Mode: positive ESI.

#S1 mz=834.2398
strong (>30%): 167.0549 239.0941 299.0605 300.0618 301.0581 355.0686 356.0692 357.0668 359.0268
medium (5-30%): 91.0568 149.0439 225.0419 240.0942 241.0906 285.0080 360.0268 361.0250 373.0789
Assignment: Not annotated. tR 815 s.

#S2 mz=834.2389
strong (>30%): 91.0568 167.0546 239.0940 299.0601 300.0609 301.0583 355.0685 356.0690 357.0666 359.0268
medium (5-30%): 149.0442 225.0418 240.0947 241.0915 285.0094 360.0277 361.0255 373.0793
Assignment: Unknown. tR 813 s.

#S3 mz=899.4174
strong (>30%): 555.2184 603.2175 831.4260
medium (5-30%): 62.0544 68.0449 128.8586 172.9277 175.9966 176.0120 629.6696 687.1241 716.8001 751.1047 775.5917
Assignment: Unassigned. tR 817 s.

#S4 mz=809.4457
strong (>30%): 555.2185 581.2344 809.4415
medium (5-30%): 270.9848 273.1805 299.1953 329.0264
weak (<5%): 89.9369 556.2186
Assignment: Unassigned. tR 730 s.

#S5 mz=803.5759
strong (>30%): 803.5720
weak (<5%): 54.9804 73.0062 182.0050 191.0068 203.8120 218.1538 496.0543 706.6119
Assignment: No annotation. tR 714 s.

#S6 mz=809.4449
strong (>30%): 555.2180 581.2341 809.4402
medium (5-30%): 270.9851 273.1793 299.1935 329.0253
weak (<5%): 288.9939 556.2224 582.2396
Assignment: No confident match or formula. tR 729 s.

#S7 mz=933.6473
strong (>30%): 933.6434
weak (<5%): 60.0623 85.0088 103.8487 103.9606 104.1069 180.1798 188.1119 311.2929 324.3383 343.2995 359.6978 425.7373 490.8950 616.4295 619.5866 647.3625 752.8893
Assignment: No confident match or formula. tR 706 s.

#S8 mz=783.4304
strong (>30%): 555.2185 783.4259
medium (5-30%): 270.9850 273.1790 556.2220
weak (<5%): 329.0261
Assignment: Unassigned. tR 725 s.

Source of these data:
Source given for the study: environmental samples
MS platform: LTQ Orbitrap Elite
This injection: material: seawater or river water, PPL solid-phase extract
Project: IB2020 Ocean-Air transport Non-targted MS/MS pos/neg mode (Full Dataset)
